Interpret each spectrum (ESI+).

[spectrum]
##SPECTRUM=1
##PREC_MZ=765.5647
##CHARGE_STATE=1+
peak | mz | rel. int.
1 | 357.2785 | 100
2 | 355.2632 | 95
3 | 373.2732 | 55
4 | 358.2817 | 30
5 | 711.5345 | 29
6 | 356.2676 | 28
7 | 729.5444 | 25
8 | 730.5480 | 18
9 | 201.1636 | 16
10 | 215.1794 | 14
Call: The ion is C48H77O7+. Class: Steroids and steroid derivatives. Retention time: 8.7 min.
Assigned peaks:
- m/z 201.1636 C15H21+
- m/z 215.1794 C16H23+
- m/z 355.2632 C24H35O2+
- m/z 357.2785 C24H37O2+
- m/z 373.2732 C24H37O3+
- m/z 711.5345 C48H71O4+ loss of 3 H2O
- m/z 729.5444 C48H73O5+ loss of 2 H2O
- m/z 730.5480 C48H74O5+•
Possible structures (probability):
- CC(CCC(=O)O)C1CCC2C3C(O)CC4CC(OC(=O)CCC(C)C5CCC6C7C(O)CC8CC(O)CCC8(C)C7CC(O)C56C)CCC4(C)C3CCC12C as [M+H-H2O]+ (0.14)
- CC(CCC(=O)OC1CCC2(C)C(C1)CC(O)C1C2CCC2(C)C(C(C)CCC(=O)O)CCC12)C1CCC2C3C(O)CC4CC(=O)CCC4(C)C3CCC12C as [M+H]+ (in silico) (0.08)
- CC(CCC(=O)OC1CCC2(C)C(C1)CC(O)C1C2CC(O)C2(C)C(C(C)CCC(=O)O)CCC12)C1CCC2C3C(O)CC4CC(O)CCC4(C)C3CCC12C as [M+H-H2O]+ (0.06)
- none of these (0.72)

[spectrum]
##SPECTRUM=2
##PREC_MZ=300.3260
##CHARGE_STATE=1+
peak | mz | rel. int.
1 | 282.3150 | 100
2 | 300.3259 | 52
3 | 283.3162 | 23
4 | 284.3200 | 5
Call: Ion C19H42NO+, likely [M+H]+ of C19H41NO; structure open. Retention time: 7.5 min.
Assigned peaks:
- m/z 282.3150 C19H40N+ loss of H2O
- m/z 300.3259 C19H42NO+ precursor
Possible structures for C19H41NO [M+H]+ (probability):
- 1-aminononadecan-2-ol, CCCCCCCCCCCCCCCCCC(O)CN (0.12)
- none of these (0.88)

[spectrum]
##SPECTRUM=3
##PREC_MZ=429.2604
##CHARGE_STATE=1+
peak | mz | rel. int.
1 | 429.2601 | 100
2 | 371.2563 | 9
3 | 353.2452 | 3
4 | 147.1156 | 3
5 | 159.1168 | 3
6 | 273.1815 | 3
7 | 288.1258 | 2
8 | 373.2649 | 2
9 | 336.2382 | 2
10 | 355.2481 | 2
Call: The ion is C24H38NaO5+. Retention time: 4.9 min.
Assigned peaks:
- m/z 159.1168 C12H15+
- m/z 273.1815 C16H26NaO2+ loss of C8H12O3
- m/z 355.2481 C20H35O5+ loss of C4H3Na
- m/z 429.2601 C24H38NaO5+ precursor

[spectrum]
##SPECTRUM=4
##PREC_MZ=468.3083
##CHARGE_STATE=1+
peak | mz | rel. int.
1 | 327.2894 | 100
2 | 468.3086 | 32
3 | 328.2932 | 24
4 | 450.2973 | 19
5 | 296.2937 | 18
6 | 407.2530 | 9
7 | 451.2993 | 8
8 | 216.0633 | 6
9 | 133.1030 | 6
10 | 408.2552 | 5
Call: Fragments are those of a lysophosphatidylethanolamine. Mass fits LPE 17:0, C22H46NO7P, as [M+H]+. The spectrum gives chain length, not branching or attachment site. Retention time: 7.2 min.
Assigned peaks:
- m/z 216.0633 C5H15NO6P+
- m/z 296.2937 C19H38NO+ loss of C3H9O6P
- m/z 327.2894 C20H39O3+ loss of C2H8NO4P
- m/z 407.2530 C20H40O6P+ loss of C2H7NO
- m/z 450.2973 C22H45NO6P+ loss of H2O
- m/z 468.3086 C22H47NO7P+ precursor

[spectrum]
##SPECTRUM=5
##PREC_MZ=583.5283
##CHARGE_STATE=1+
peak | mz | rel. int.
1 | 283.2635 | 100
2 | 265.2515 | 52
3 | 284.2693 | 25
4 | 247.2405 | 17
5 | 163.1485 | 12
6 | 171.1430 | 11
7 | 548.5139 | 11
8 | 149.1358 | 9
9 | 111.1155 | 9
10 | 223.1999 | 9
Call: Ion C36H71O5+, likely [M+H]+ of C36H70O5; structure open. Class: Fatty Acyls. Retention time: 13.1 min.
Assigned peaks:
- m/z 163.1485 C12H19+
- m/z 247.2405 C18H31+
- m/z 265.2515 C18H33O+
- m/z 283.2635 C18H35O2+
Possible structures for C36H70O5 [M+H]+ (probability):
- 12-(12-hydroxyoctadecanoyloxy)octadecanoic acid, CCCCCCC(O)CCCCCCCCCCC(=O)OC(CCCCCC)CCCCCCCCCCC(=O)O (0.13)
- 12-(7-hydroxyoctadecanoyloxy)octadecanoic acid, CCCCCCCCCCCC(O)CCCCCC(=O)OC(CCCCCC)CCCCCCCCCCC(=O)O (0.06)
- none of these (0.81)

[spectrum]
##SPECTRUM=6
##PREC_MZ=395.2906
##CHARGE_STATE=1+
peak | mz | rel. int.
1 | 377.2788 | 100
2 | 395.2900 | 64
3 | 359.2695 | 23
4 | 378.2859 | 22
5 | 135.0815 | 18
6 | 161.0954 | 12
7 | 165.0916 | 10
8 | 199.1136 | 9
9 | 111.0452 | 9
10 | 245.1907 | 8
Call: Best ion formula, uncertain: C22H39N2O4+. Another ion of the same compound would help confirm this. Retention time: 4.8 min.
Assigned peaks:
- m/z 111.0452 C6H7O2+
- m/z 135.0815 C9H11O+
- m/z 161.0954 C11H13O+
- m/z 165.0916 C10H13O2+
- m/z 245.1907 C17H25O+ loss of C5H14N2O3
- m/z 359.2695 C22H35N2O2+ loss of 2 H2O
- m/z 377.2788 C22H37N2O3+ loss of H2O
- m/z 378.2859 C22H38N2O3+•
- m/z 395.2900 C22H39N2O4+ precursor

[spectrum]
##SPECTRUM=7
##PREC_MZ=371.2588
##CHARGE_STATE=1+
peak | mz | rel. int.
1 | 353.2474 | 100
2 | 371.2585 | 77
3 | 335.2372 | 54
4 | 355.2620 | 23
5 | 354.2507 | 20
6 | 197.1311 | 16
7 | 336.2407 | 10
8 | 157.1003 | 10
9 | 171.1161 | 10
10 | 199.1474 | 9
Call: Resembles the [M+H-H2O]+ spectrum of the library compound (CC(CCC(=O)O)C1CCC2C3CC(=O)C4CC(O)CCC4(C)C3CCC12C, m/z 373.2737); the precursor differs by -H2. Ion formula C24H35O3+. The scaffold is a hypothesis. Retention time: 4.9 min.
Assigned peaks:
- m/z 157.1003 C12H13+
- m/z 171.1161 C13H15+
- m/z 197.1311 C15H17+ loss of C9H18O3
- m/z 199.1474 C15H19+ loss of C9H16O3
- m/z 335.2372 C24H31O+ loss of 2 H2O
- m/z 353.2474 C24H33O2+ loss of H2O
- m/z 371.2585 C24H35O3+ precursor

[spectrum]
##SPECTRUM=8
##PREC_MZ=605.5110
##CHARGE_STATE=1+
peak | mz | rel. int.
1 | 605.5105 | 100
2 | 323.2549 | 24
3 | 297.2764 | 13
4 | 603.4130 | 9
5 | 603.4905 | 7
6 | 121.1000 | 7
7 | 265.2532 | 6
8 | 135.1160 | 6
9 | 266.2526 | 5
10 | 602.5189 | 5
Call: Ion C36H70NaO5+, likely [M+Na]+ of C36H70O5; structure open. Class: Fatty Acyls. Another ion of the same compound would help confirm this. Retention time: 13.1 min.
Assigned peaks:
- m/z 121.1000 C9H13+
- m/z 135.1160 C10H15+
- m/z 265.2532 C18H33O+
- m/z 323.2549 C18H36NaO3+
- m/z 605.5105 C36H70NaO5+ precursor

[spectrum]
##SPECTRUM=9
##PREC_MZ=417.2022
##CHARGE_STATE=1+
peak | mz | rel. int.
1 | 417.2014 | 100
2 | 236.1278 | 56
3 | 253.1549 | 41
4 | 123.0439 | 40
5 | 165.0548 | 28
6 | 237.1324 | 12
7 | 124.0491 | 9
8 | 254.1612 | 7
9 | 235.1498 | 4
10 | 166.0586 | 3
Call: Ion C22H29N2O6+, likely [M+H]+ of C22H28N2O6; structure open. Retention time: 3.5 min.
Assigned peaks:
- m/z 123.0439 C7H7O2+
- m/z 165.0548 C9H9O3+
- m/z 236.1278 C13H18NO3+ loss of C9H11NO3
- m/z 253.1549 C13H21N2O3+ loss of C9H8O3
- m/z 417.2014 C22H29N2O6+ precursor
Possible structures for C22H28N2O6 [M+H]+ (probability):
- O=C(CCc1ccc(O)c(O)c1)NCCCCNC(=O)CCc1ccc(O)c(O)c1 (in silico) (0.21)
- O=C(CCc1ccc(O)cc1O)NCCCCNC(=O)CCc1ccc(O)cc1O (0.04)
- none of these (0.75)

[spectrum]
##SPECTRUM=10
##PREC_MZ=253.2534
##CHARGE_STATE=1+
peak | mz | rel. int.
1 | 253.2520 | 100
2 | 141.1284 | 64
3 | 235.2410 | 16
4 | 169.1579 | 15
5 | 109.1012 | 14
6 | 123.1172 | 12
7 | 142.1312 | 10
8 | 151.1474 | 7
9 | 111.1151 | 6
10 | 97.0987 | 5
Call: The ion is C17H33O+. Retention time: 8.4 min.
Assigned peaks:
- m/z 109.1012 C8H13+ loss of C9H20O
- m/z 123.1172 C9H15+ loss of C8H18O
- m/z 141.1284 C9H17O+ loss of C8H16
- m/z 151.1474 C11H19+ loss of C6H14O
- m/z 169.1579 C11H21O+ loss of C6H12
- m/z 235.2410 C17H31+ loss of H2O
- m/z 253.2520 C17H33O+ precursor

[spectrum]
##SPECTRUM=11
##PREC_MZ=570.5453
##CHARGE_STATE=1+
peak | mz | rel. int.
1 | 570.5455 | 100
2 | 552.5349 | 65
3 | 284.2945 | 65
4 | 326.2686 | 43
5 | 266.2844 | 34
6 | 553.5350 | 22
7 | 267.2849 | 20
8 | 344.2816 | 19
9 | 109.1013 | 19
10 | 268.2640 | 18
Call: Ion C35H72NO4+, likely [M+H]+ of C35H71NO4; structure open. Retention time: 13.3 min.
Assigned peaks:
- m/z 109.1013 C8H13+
- m/z 266.2844 C18H36N+
- m/z 268.2640 C17H34NO+
- m/z 284.2945 C18H38NO+
- m/z 344.2816 C19H38NO4+
- m/z 552.5349 C35H70NO3+ loss of H2O
- m/z 570.5455 C35H72NO4+ precursor

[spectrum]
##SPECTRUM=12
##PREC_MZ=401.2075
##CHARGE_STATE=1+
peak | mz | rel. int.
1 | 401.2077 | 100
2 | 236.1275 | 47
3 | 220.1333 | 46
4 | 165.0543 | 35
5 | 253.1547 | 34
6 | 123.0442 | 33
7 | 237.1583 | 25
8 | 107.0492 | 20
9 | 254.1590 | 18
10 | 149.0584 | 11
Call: Ion C22H29N2O5+, likely [M+H]+ of C22H28N2O5; structure open. Class: Phenols. Retention time: 3.7 min.
Assigned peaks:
- m/z 107.0492 C7H7O+
- m/z 123.0442 C7H7O2+
- m/z 165.0543 C9H9O3+
- m/z 220.1333 C13H18NO2+ loss of C9H11NO3
- m/z 236.1275 C13H18NO3+ loss of C9H11NO2
- m/z 237.1583 C13H21N2O2+ loss of C9H8O3
- m/z 253.1547 C13H21N2O3+ loss of C9H8O2
- m/z 401.2077 C22H29N2O5+ precursor
Possible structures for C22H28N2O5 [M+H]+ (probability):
- O=C(CCc1ccc(O)cc1)NCCCCNC(=O)CCc1ccc(O)c(O)c1 (in silico) (0.22)
- none of these (0.78)

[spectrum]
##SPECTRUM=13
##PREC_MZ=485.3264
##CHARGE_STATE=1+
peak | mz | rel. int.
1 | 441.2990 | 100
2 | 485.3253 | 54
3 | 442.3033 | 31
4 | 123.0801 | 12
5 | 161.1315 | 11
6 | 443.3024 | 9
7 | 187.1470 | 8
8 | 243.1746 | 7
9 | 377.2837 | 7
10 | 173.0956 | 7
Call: The ion is C30H45O5+. Retention time: 5.5 min.
Assigned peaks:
- m/z 123.0801 C8H11O+
- m/z 161.1315 C12H17+
- m/z 173.0956 C12H13O+
- m/z 187.1470 C14H19+
- m/z 243.1746 C17H23O+
- m/z 377.2837 C27H37O+ loss of C3H8O4
- m/z 441.2990 C28H41O4+ loss of C2H4O
- m/z 485.3253 C30H45O5+ precursor
Possible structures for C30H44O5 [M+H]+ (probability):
- CC1(C(=O)O)CCC2(C)CCC3(C)C(=CC(=O)C4C5(C)CCC(=O)OC(C)(C)C5CCC43C)C2C1 (0.09)
- CC1(C(=O)O)CCC2(C)CCC3(C)C(CC(=O)C4C5(C)C=C(O)C(=O)C(C)(C)C5CCC43C)C2C1 (0.05)
- none of these (0.86)

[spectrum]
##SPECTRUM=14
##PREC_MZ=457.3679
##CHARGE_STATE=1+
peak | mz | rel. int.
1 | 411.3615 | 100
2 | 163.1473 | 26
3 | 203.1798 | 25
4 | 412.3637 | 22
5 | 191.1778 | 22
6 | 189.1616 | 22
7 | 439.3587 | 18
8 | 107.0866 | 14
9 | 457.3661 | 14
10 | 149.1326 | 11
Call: The ion is C30H49O3+. Class: Prenol lipids. Retention time: 9.1 min.
Assigned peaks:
- m/z 107.0866 C8H11+
- m/z 149.1326 C11H17+
- m/z 163.1473 C12H19+
- m/z 203.1798 C15H23+
- m/z 411.3615 C29H47O+ loss of CH2O2
- m/z 439.3587 C30H47O2+ loss of H2O
- m/z 457.3661 C30H49O3+ precursor

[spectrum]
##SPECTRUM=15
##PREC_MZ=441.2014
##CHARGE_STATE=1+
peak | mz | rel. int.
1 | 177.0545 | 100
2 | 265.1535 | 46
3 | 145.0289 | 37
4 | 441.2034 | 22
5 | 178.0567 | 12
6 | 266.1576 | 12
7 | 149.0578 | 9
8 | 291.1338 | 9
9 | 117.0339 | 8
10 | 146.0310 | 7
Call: Level 3: C24H28N2O6 | [M+H]+ | Diferuloyl putrescine or isomer | COc1cc(C=CC(=O)NCCCCNC(=O)C=Cc2ccc(O)c(OC)c2)ccc1O. Compound class: Benzenoids / Phenols. Retention time: 4.2 min.
Assigned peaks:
- m/z 117.0339 C8H5O+
- m/z 145.0289 C9H5O2+
- m/z 177.0545 C10H9O3+
- m/z 265.1535 C14H21N2O3+ loss of C10H8O3
- m/z 291.1338 C15H19N2O4+ loss of C9H10O2
- m/z 441.2034 C24H29N2O6+ precursor

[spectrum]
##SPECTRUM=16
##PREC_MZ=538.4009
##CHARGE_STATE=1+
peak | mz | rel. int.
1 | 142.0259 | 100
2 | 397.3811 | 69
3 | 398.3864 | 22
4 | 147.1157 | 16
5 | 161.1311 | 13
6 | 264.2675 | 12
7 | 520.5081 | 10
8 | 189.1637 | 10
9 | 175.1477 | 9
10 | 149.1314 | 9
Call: Ion C31H57NO4P+, likely [M+H]+ of C31H56NO4P; structure open. Retention time: 9.7 min.
Assigned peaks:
- m/z 142.0259 C2H9NO4P+
- m/z 147.1157 C11H15+
- m/z 149.1314 C11H17+
- m/z 175.1477 C13H19+
- m/z 189.1637 C14H21+
- m/z 264.2675 C18H34N+
- m/z 397.3811 C29H49+ loss of C2H8NO4P
Possible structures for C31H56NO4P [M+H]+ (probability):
- CCC(CCC(C)C1CCC2C3CC=C4CC(OP(=O)(O)OCCN)CCC4(C)C3CCC12C)C(C)C (0.30)
- none of these (0.70)

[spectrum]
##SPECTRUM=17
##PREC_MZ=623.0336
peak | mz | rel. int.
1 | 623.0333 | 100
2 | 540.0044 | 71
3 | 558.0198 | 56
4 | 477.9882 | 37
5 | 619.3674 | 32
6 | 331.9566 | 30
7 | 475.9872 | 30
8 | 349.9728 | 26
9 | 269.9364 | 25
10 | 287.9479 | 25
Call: Unassigned. Retention time: 12.0 min.

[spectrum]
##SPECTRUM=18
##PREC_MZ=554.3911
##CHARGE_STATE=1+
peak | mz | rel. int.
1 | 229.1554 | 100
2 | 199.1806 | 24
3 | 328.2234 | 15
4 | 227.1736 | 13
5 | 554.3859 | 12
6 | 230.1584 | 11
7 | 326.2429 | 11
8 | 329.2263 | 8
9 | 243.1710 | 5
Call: Ion C28H52N5O6+, likely [M+H]+ of C28H51N5O6; structure open. Retention time: 4.1 min.
Assigned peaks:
- m/z 199.1806 C11H23N2O+
- m/z 229.1554 C11H21N2O3+
- m/z 243.1710 C12H23N2O3+
- m/z 326.2429 C17H32N3O3+
- m/z 328.2234 C16H30N3O4+
- m/z 554.3859 C28H52N5O6+ precursor

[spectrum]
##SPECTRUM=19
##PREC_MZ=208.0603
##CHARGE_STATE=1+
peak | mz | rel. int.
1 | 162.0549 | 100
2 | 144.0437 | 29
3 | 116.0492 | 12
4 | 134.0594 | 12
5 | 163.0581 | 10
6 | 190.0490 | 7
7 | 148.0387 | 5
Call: Ion C10H10NO4+, likely [M+H]+ of C10H9NO4; structure open. Class: Indoles and derivatives. Retention time: 2.8 min.
Assigned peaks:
- m/z 116.0492 C8H6N+ loss of C2H4O4
- m/z 134.0594 C8H8NO+ loss of C2H2O3
- m/z 144.0437 C9H6NO+ loss of CH2O2 + H2O
- m/z 148.0387 C8H6NO2+ loss of C2H4O2
- m/z 162.0549 C9H8NO2+ loss of CH2O2
- m/z 190.0490 C10H8NO3+ loss of H2O
Possible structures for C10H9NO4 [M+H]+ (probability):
- 2-(7-hydroxy-2-oxo-1,3-dihydroindol-3-yl)acetic acid, O=C(O)CC1C(=O)Nc2c(O)cccc21 (0.14)
- 2-(6-hydroxy-2-oxo-1,3-dihydroindol-3-yl)acetic acid, O=C(O)CC1C(=O)Nc2cc(O)ccc21 (0.05)
- 2-(5-hydroxy-2-oxo-1,3-dihydroindol-3-yl)acetic acid, O=C(O)CC1C(=O)Nc2ccc(O)cc21 (in silico) (0.03)
- none of these (0.78)

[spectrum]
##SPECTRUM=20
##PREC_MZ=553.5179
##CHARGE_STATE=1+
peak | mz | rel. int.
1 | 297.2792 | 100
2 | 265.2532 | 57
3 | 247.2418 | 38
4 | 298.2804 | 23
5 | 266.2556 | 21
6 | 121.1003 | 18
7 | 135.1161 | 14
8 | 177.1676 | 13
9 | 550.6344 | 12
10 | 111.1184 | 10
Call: The ion is C35H69O4+. Class: Fatty Acyls. Retention time: 13.5 min.
Assigned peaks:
- m/z 121.1003 C9H13+
- m/z 135.1161 C10H15+
- m/z 247.2418 C18H31+
- m/z 265.2532 C18H33O+
- m/z 297.2792 C19H37O2+

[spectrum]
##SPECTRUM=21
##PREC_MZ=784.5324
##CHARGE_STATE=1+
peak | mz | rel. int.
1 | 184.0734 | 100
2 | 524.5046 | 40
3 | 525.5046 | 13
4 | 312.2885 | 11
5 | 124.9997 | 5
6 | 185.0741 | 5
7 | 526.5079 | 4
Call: Ion C39H79NO12P+, likely [M+H]+ of C39H78NO12P; structure open. Class: Sphingolipids. Retention time: 10.6 min.
Assigned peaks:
- m/z 124.9997 C2H6O4P+
- m/z 184.0734 C5H15NO4P+
- m/z 312.2885 C19H38NO2+
- m/z 524.5046 C33H66NO3+
- m/z 525.5046 C37H65O+

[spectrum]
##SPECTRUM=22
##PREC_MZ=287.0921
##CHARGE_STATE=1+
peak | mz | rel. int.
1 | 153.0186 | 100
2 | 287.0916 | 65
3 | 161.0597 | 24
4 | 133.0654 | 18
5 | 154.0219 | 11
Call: [M+H]+, C16H14O5, COc1ccc(C2CC(=O)c3c(O)cc(O)cc3O2)cc1, isosakuranetin [level 2]. Retention time: 5.3 min.
Assigned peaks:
- m/z 133.0654 C9H9O+ loss of C7H6O4
- m/z 153.0186 C7H5O4+ loss of C9H10O
- m/z 161.0597 C10H9O2+ loss of C6H6O3
- m/z 287.0916 C16H15O5+ precursor

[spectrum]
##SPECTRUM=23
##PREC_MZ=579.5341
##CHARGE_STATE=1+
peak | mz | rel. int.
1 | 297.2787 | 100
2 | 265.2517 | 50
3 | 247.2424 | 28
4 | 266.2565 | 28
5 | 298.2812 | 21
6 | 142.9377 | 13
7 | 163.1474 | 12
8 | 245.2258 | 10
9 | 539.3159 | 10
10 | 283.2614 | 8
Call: The ion is C37H71O4+. Class: Fatty Acyls. Retention time: 12.2 min.
Assigned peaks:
- m/z 163.1474 C12H19+
- m/z 245.2258 C18H29+
- m/z 247.2424 C18H31+
- m/z 265.2517 C18H33O+
- m/z 283.2614 C18H35O2+
- m/z 297.2787 C19H37O2+

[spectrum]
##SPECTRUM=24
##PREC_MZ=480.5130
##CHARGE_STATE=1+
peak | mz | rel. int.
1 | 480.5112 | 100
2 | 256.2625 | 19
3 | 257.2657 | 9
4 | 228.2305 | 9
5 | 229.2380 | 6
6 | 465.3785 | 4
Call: The ion is C32H66NO+. Retention time: 11.4 min.
Assigned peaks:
- m/z 228.2305 C14H30NO+
- m/z 256.2625 C16H34NO+
- m/z 480.5112 C32H66NO+ precursor
Possible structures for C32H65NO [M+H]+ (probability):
- N-hexadecylhexadecanamide, CCCCCCCCCCCCCCCCNC(=O)CCCCCCCCCCCCCCC (0.33)
- N-octadecyltetradecanamide, CCCCCCCCCCCCCCCCCCNC(=O)CCCCCCCCCCCCC (0.10)
- 2-ethyl-N-hexadecyltetradecanamide, CCCCCCCCCCCCCCCCNC(=O)C(CC)CCCCCCCCCCCC (0.10)
- none of these (0.47)

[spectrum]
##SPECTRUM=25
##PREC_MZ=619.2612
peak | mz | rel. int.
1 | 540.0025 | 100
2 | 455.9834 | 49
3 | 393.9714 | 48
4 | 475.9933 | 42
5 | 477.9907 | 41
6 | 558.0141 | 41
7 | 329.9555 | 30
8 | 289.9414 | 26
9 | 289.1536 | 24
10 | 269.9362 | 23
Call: No confident match or formula. Retention time: 4.6 min.

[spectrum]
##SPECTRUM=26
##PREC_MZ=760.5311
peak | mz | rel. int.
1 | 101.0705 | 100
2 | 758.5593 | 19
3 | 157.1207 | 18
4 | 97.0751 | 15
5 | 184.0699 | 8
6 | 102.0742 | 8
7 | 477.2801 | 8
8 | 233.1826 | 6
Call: Unassigned. Retention time: 12.4 min.

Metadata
Organism: Homo sapiens
Instrument: maXis
Study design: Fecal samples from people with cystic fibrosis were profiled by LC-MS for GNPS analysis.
Clinical group: cystic fibrosis
Material: feces
Study: CF Fecal study
Keywords: cystic fibrosis, fecal
Repository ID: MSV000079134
